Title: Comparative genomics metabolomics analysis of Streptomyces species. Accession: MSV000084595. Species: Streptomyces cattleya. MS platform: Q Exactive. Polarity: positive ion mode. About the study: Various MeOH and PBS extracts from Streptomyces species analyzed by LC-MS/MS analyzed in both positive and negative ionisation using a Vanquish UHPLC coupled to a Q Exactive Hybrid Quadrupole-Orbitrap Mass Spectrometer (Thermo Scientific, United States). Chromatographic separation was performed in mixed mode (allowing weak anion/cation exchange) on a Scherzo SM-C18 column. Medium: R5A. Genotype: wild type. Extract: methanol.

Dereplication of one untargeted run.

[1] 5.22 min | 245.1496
245.1505(41) [precursor] 199.1444(5) [C10H19N2O2+ loss of CH2O2] 186.1126(8) [C9H16NO3+ loss of C2H5NO] 181.1325(6) 181.0972(40) [C9H13N2O2+ loss of C2H8O2] 154.0739(4) 147.1129(8) [C6H15N2O2+ loss of C5H6O2] 140.1071(8) [C8H14NO+ loss of C3H7NO3] 130.0865(17) [C6H12NO2+ loss of C5H9NO2] 129.1025(37) [C6H13N2O+ loss of C5H8O3] 128.0822(5) 125.0712(7) [C6H9N2O+ loss of C5H12O3] 124.0757(7) [C7H10NO+ loss of C4H11NO3] 120.0810(12) [C8H10N+ loss of C3H11NO4] 116.0710(14) [C5H10NO2+ loss of C6H11NO2] 101.1078(6) [C5H13N2+ loss of C6H8O4] 100.1125(42) [C6H14N+ loss of C5H7NO4] 98.0605(4) [C5H8NO+ loss of C6H13NO3] 86.0969(8) [C5H12N+ loss of C6H9NO4] 84.0814(100) [C5H10N+ loss of C6H11NO4] 84.0450(5) [C4H6NO+ loss of C7H15NO3] 70.0658(29) [C4H8N+ loss of C7H13NO4]
Result: C11H21N2O4+; most likely C11H20N2O4 as [M+H]+. No structure assigned.
Ranked candidates for C11H20N2O4 [M+H]+: 6-amino-2-(4-oxopentanoylamino)hexanoic acid, CC(=O)CCC(=O)NC(CCCCN)C(=O)O, p=0.21 | none of these, p=0.79

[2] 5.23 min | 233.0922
233.0925(22) [precursor] 201.1023(6) 189.1139(6) 187.0867(100) [C11H11N2O+ loss of CH2O2] 158.0601(21) [C10H8NO+ loss of C2H5NO2] 132.1021(8) 86.0970(8) 74.0607(7) [C3H8NO+ loss of C9H5NO2] 72.0815(9)
Result: The ion is C12H13N2O3+.

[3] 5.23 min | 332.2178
302.1283(13) 285.1010(6) 216.1426(12) 214.1632(17) 213.1592(9) [C11H21N2O2+ loss of C4H9NO3] 186.1685(50) 185.1648(29) [C10H21N2O+ loss of C5H9NO4] 158.1176(19) [C8H16NO2+ loss of C7H14N2O3] 155.0454(6) [C6H7N2O3+ loss of C9H23NO2] 137.1077(6) [C8H13N2+ loss of C7H17NO5] 136.0506(34) [C6H6N3O+ loss of C9H24O4] 125.0823(7) 112.1124(6) [C7H14N+] 108.0811(7) [C7H10N+] 98.0718(7) [C4H8N3+] 87.1002(41) 86.0970(100) [C5H12N+] 84.0814(12) [C5H10N+] 82.0657(9) [C5H8N+] 73.0848(14) 72.0814(42) [C4H10N+] 70.0658(6) [C4H8N+]
Result: C15H30N3O5+; most likely C15H29N3O5 as [M+H]+. No structure assigned.

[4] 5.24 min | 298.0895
298.0897(100) [precursor] 270.1812(2) 226.0686(32) [C8H13NNaO5+ loss of C3H4O2] 208.0582(11) [C8H11NNaO4+ loss of C3H6O3] 166.0723(5) [C5H12NO5+ loss of C6H5NaO2] 138.0550(2) [C7H8NO2+ loss of C4H9NaO5] 114.0553(2) [C5H8NO2+ loss of C6H9NaO5] 113.0213(4) [C3H6NaO3+ loss of C8H11NO4] 84.0813(3) [C5H10N+] 83.0109(3) [C2H4NaO2+] 70.0658(4) [C4H8N+]
Result: The ion is C11H17NNaO7+.

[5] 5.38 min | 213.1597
169.1331(5) [C9H17N2O+ loss of C2H4O] 156.1021(4) [C8H14NO2+ loss of C3H7N] 140.0707(5) [C7H10NO2+ loss of C4H11N] 116.0709(18) [C5H10NO2+ loss of C6H11N] 105.0703(5) [C8H9+ loss of C3H12N2O2] 86.0969(11) [C5H12N+ loss of C6H9NO2] 72.0815(9) [C4H10N+ loss of C7H11NO2] 70.0659(100) [C4H8N+ loss of C7H13NO2]
Result: The ion is C11H21N2O2+.

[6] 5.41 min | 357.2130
357.2133(88) [precursor] 244.1292(100) [C10H18N3O4+ loss of C6H11NO] 227.1026(9) [C10H15N2O4+ loss of C6H14N2O] 226.1189(6) [C10H16N3O3+ loss of C6H13NO2] 211.1439(14) [C11H19N2O2+ loss of C5H10N2O3] 211.1079(18) [C10H15N2O3+ loss of C6H14N2O2] 209.0920(6) [C10H13N2O3+ loss of C6H16N2O2] 183.1493(13) [C10H19N2O+ loss of C6H10N2O4] 169.0972(7) [C8H13N2O2+ loss of C8H16N2O3] 147.1127(11) [C6H15N2O2+] 147.0764(52) [C5H11N2O3+] 141.1022(36) [C7H13N2O+] 139.0866(12) [C7H11N2O+] 130.0864(16) [C6H12NO2+] 130.0500(22) [C5H8NO3+] 129.1024(41) [C6H13N2O+] 113.1076(7) [C6H13N2+] 86.0970(18) [C5H12N+] 85.0402(7) [C3H5N2O+] 84.0813(51) [C5H10N+] 84.0450(7) [C4H6NO+] 70.0658(97) [C4H8N+]
Result: C16H29N4O5+; most likely C16H28N4O5 as [M+H]+. No structure assigned.

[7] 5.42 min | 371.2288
371.2290(100) [precursor] 197.1285(35) [C10H17N2O2+ loss of C7H14N2O3] 187.1081(5) 147.1128(37) [C6H15N2O2+] 130.0864(50) [C6H12NO2+] 129.1024(29) [C6H13N2O+] 129.0660(24) 86.0970(41) [C5H12N+] 84.0814(79) [C5H10N+] 84.0450(21) [C4H6NO+] 70.0658(7) [C4H8N+]
Result: Level 3: related to the [M+H]+ ion of PyroGlu-Pro-Lys, NCCCCC(NC(=O)C1CCCN1C(=O)C1CCC(=O)N1)C(=O)O, with +CH4 (+16.0313 Da). Ion C17H31N4O5+, neutral C17H30N4O5. The link is tentative.

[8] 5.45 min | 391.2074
391.2019(5) 373.1969(17) [C17H29N2O7+ loss of H2O] 355.1862(100) [C17H27N2O6+ loss of 2 H2O] 232.1180(7) [C10H18NO5+ loss of C7H13NO3] 229.1546(15) [C11H21N2O3+ loss of C6H10O5] 214.1073(20) [C10H16NO4+ loss of C7H15NO4] 196.0968(16) [C10H14NO3+ loss of C7H17NO5] 178.0862(6) [C10H12NO2+] 149.0233(13) [C8H5O3+] 112.0761(4) [C6H10NO+] 86.0970(6) [C5H12N+] 84.0813(7) [C5H10N+] 81.0341(16) [C5H5O+] 70.0658(32) [C4H8N+]
Result: C17H31N2O8+; most likely C17H30N2O8 as [M+H]+. No structure assigned.
Ranked candidates for C17H30N2O8 [M+H]+: CC(C)CC(NC(=O)C1CCCN1CC(=O)C(O)C(O)C(O)CO)C(=O)O (in silico), p=0.06 | CCC(C)C(NC(=O)C1CCCN1CC(=O)C(O)C(O)C(O)CO)C(=O)O (in silico), p=0.05 | none of these, p=0.89
